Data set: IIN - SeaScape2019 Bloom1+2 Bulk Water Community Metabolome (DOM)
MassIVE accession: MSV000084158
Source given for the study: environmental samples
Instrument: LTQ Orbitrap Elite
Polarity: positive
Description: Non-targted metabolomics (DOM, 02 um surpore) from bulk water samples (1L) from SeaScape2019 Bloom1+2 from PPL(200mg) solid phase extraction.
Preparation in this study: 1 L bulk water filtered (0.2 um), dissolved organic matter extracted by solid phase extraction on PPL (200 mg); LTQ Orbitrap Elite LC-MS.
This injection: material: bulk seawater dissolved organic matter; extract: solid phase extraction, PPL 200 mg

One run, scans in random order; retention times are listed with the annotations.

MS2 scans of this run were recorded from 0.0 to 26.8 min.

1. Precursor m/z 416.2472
73.0280 48.2% (C3H5O2+)
89.0592 87.5% (C4H9O2+)
107.0698 9.0% (C4H11O3+)
117.0542 57.8% (C5H9O3+)
133.0855 100.0% (C6H13O3+)
161.0806 6.8% (C7H13O4+)
177.1116 27.6% (C8H17O4+)
205.1063 5.9% (C9H17O5+)
335.1124 5.4%
335.1491 6.1%
353.1232 5.4%
363.1448 5.6%
371.2256 10.0% (C16H35O9+ (CH3NO lost))
416.2449 24.9% (C17H38NO10+ precursor)
Interpretation: C17H38NO10+; most likely C17H34O10 as [M+NH4]+. No structure assigned. Elutes at 5.8 min.
Ranked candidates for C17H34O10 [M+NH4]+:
COC(=O)COCCOCCOCCOCCOCCOCCOCCO (0.21)
O=COCCOCCOCCOCCOCCOCCOCCOCCO (in silico) (0.10)
O=C(O)CCOCCOCCOCCOCCOCCOCCOCCO (0.05)
not listed (0.64)

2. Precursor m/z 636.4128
87.0435 11.1% (C4H7O2+)
89.0592 92.5% (C4H9O2+)
107.0698 11.0% (C4H11O3+)
131.0695 4.8% (C6H11O3+)
133.0855 100.0% (C6H13O3+)
175.0958 3.1%
177.1118 20.7% (C8H17O4+)
Interpretation: C28H62NO14+; most likely C28H58O14 as [M+NH4]+. No structure assigned. Likely class: Organooxygen compounds. Elutes at 6.7 min.
Ranked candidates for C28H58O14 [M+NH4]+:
CCOCCOCCOCCOCCOCCOCCOCCOCCOCCOCCOCCOCCOCCO (0.19)
OCCOCCOCCOCCOCCOCCOCCCCOCCOCCOCCOCCOCCOCCO (in silico) (0.13)
not listed (0.68)

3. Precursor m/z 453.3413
114.0910 3.3%
209.1643 9.6% (C12H21N2O+)
226.1909 3.4%
228.1589 6.1% (C12H22NO3+)
322.2481 34.0% (C18H32N3O2+ (C6H13NO2 lost))
339.2745 3.0%
340.2586 8.7% (C18H34N3O3+ (C6H11NO lost))
435.3319 100.0% (C24H43N4O3+ (H2O lost))
453.3423 97.6% (C24H45N4O4+ precursor)
Interpretation: Composition C24H45N4O4+; not identified further. Elutes at 5.8 min.

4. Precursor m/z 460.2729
73.0280 60.8% (C3H5O2+)
87.0435 5.4% (C4H7O2+)
89.0592 87.3% (C4H9O2+)
107.0697 8.9% (C4H11O3+)
117.0541 33.3% (C5H9O3+)
131.0702 3.5%
133.0854 100.0% (C6H13O3+)
161.0804 6.1% (C7H13O4+)
177.1116 26.0% (C8H17O4+)
205.1066 9.5% (C9H17O5+)
415.2515 3.8%
460.2709 5.7% (C19H42NO11+ precursor)
Interpretation: C19H42NO11+; most likely C19H38O11 as [M+NH4]+. No structure assigned. Likely class: Carboxylic acids and derivatives. Elutes at 6.3 min.
Ranked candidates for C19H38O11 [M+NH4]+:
O=COCCOCCOCCOCCOCCOCCOCCOCCOCCO (in silico) (0.21)
not listed (0.79)

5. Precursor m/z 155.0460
98.9837 100.0% (H4O4P+ (C4H8 lost))
116.9943 11.3%
127.0150 37.2% (C2H8O4P+ (C2H4 lost))
155.0464 7.2% (C4H12O4P+ precursor)
Interpretation: Composition C4H12O4P+; not identified further. Likely class: Organic phosphoric acids and derivatives. Possibly formed in the source. Elutes at 6.9 min.

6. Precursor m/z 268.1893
81.0705 6.4% (C6H9+ (C9H17NO3 lost))
85.0655 3.7%
107.0850 9.9% (C8H11+ (C7H15NO3 lost))
112.0752 4.6% (C6H10NO+ (C9H16O2 lost))
124.0752 17.2% (C7H10NO+ (C8H16O2 lost))
125.0957 7.5% (C8H13O+ (C7H13NO2 lost))
154.0858 11.0% (C8H12NO2+ (C7H14O lost))
168.1014 12.9% (C9H14NO2+ (C6H12O lost))
206.1529 3.9%
218.1533 11.7% (C14H20NO+ (CH6O2 lost))
236.1638 100.0% (C14H22NO2+ (CH4O lost))
250.1065 7.3%
250.1790 4.3% (C15H24NO2+ (H2O lost))
268.1896 99.6% (C15H26NO3+ precursor)
Interpretation: Composition C15H26NO3+; not identified further. Elutes at 5.7 min.

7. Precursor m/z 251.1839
57.0332 4.5% (C3H5O+ (C9H22O4 lost))
59.0488 100.0% (C3H7O+ (C9H20O4 lost))
117.0906 41.1% (C6H13O2+ (C6H14O3 lost))
135.0800 5.0% (C9H11O+ (C3H16O4 lost))
149.0229 11.9%
173.0956 4.3%
177.0902 6.7%
191.0692 5.6%
191.1059 9.3%
205.0844 6.8%
205.1212 10.5%
233.0777 6.1%
233.1149 13.9%
251.1838 5.3% (C12H27O5+ precursor)
Interpretation: C12H27O5+; most likely C12H26O5 as [M+H]+. No structure assigned. Elutes at 6.3 min.
Ranked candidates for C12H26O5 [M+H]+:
Tetrapropylene glycol, CC(O)COC(C)COC(C)COC(C)CO (0.47)
CC(O)COC(C)COCC(C)OCC(C)O (0.05)
not listed (0.48)

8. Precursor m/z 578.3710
87.0436 11.3% (C4H7O2+)
89.0592 96.3% (C4H9O2+)
103.0385 8.1% (C4H7O3+)
107.0697 10.3% (C4H11O3+)
131.0698 5.5% (C6H11O3+)
133.0854 100.0% (C6H13O3+)
177.1115 22.8% (C8H17O4+)
Interpretation: C25H56NO13+; most likely C25H52O13 as [M+NH4]+. No structure assigned. Elutes at 6.2 min.
Ranked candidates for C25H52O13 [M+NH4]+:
COCCOCCOCCOCCOCCOCCOCCOCCOCCOCCOCCOCCO (0.19)
CC(O)COCCOCCOCCOCCOCCOCCOCCOCCOCCOCCOCCO (0.11)
not listed (0.70)

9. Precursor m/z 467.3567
114.0908 2.2% (C6H12NO+)
209.1644 2.6% (C12H21N2O+)
223.1795 2.6% (C13H23N2O+)
226.1902 1.8% (C12H24N3O+)
228.1586 1.7%
242.1745 1.9% (C13H24NO3+)
322.2479 4.1% (C18H32N3O2+ (C7H15NO2 lost))
336.2635 10.6% (C19H34N3O2+ (C6H13NO2 lost))
339.2735 1.7% (C18H35N4O2+ (C7H12O2 lost))
354.2743 2.4% (C19H36N3O3+ (C6H11NO lost))
449.3471 42.1% (C25H45N4O3+ (H2O lost))
467.3576 100.0% (C25H47N4O4+ precursor)
Interpretation: C25H47N4O4+; most likely C25H46N4O4 as [M+H]+. No structure assigned. Elutes at 6.8 min.
Ranked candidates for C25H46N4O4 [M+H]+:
O=C1CCCCCCNC(=O)CCCCCNC(=O)CCCCCNC(=O)CCCCCN1 (in silico) (0.18)
not listed (0.82)

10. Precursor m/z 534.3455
87.0436 8.4% (C4H7O2+)
89.0592 93.1% (C4H9O2+)
103.0386 3.0%
107.0698 10.0% (C4H11O3+)
131.0696 3.9%
133.0855 100.0% (C6H13O3+)
177.1117 28.0% (C8H17O4+)
182.1533 3.5%
Interpretation: C23H52NO12+; most likely C23H48O12 as [M+NH4]+. No structure assigned. Elutes at 5.7 min.
Ranked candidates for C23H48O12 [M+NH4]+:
COCCOCCOCCOCCOCCOCCOCCOCCOCCOCCOCCO (0.17)
CC(O)COCCOCCOCCOCCOCCOCCOCCOCCOCCOCCO (0.08)
not listed (0.75)

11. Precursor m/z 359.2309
122.0962 7.0% (C8H12N+)
133.1007 11.6% (C10H13+)
135.0800 14.0% (C9H11O+)
149.0956 20.3% (C10H13O+)
161.0956 17.2% (C11H13O+ (C10H18N2O2 lost))
164.1064 14.8% (C10H14NO+ (C11H17NO2 lost))
176.1064 10.7% (C11H14NO+ (C10H17NO2 lost))
178.1221 9.8% (C11H16NO+ (C10H15NO2 lost))
196.1326 14.6% (C11H18NO2+ (C10H13NO lost))
205.1329 83.4% (C12H17N2O+ (C9H14O2 lost))
251.1383 9.6% (C13H19N2O3+ (C8H12 lost))
313.1435 6.8%
341.1401 6.0%
359.2318 100.0% (C21H31N2O3+ precursor)
Interpretation: Composition C21H31N2O3+; not identified further. Elutes at 6.7 min.

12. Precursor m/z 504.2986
73.0280 80.2% (C3H5O2+)
87.0437 9.8% (C4H7O2+)
89.0593 94.4% (C4H9O2+)
104.1066 3.3%
107.0699 7.7% (C4H11O3+)
117.0543 34.5% (C5H9O3+)
131.0700 5.0% (C6H11O3+)
133.0856 100.0% (C6H13O3+)
161.0805 6.3% (C7H13O4+)
177.1116 23.1% (C8H17O4+)
184.0728 4.3%
205.1064 9.8% (C9H17O5+)
236.1481 4.7% (C10H22NO5+)
336.2517 6.6% (C20H34NO3+ (CH12O9 lost))
Interpretation: C21H46NO12+; most likely C21H42O12 as [M+NH4]+. No structure assigned. Likely class: Carboxylic acids and derivatives. Elutes at 6.6 min.

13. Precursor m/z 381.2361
95.0851 8.9% (C7H11+)
105.0694 43.6% (C8H9+)
109.1008 15.9% (C8H13+)
118.0495 9.2% (C4H8NO3+)
119.0851 34.3% (C9H11+)
145.1009 6.2% (C11H13+)
169.1006 5.6% (C13H13+)
185.1321 3.7% (C14H17+ (C6H16N2O5 lost))
187.1475 6.0% (C14H19+ (C6H14N2O5 lost))
201.1632 20.0% (C15H21+ (C5H12N2O5 lost))
211.1476 13.4%
229.1581 49.2% (C16H21O+ (C4H12N2O4 lost))
246.1846 76.8% (C16H24NO+ (C4H9NO4 lost))
381.2374 100.0% (C20H33N2O5+ precursor)
Interpretation: Ion C20H33N2O5+; neutral C20H32N2O5, RDBE 6; structure open. Elutes at 7.3 min.

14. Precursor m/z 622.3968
87.0438 13.3% (C4H7O2+)
89.0593 100.0% (C4H9O2+)
107.0698 9.9% (C4H11O3+)
131.0701 5.5% (C6H11O3+)
133.0856 95.2% (C6H13O3+)
177.1118 19.8% (C8H17O4+)
184.0743 3.5%
Interpretation: C27H60NO14+; most likely C27H56O14 as [M+NH4]+. No structure assigned. Elutes at 6.5 min.
Ranked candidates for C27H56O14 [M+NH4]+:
COCCOCCOCCOCCOCCOCCOCCOCCOCCOCCOCCOCCOCCO (0.30)
CC(O)COCCOCCOCCOCCOCCOCCOCCOCCOCCOCCOCCOCCO (in silico) (0.04)
not listed (0.66)

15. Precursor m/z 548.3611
87.0436 10.8% (C4H7O2+)
89.0592 100.0% (C4H9O2+)
90.0625 7.3%
103.0384 19.4% (C4H7O3+)
107.0698 11.0% (C4H11O3+)
131.0698 6.2% (C6H11O3+)
133.0855 90.0% (C6H13O3+)
134.0888 9.7%
147.0650 4.2% (C6H11O4+)
177.1115 19.6% (C8H17O4+)
Interpretation: C24H54NO12+; most likely C24H50O12 as [M+NH4]+. No structure assigned. Likely class: Organooxygen compounds. Elutes at 6.0 min.
Ranked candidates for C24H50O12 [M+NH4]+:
CCOCCOCCOCCOCCOCCOCCOCCOCCOCCOCCOCCO (in silico) (0.13)
not listed (0.87)
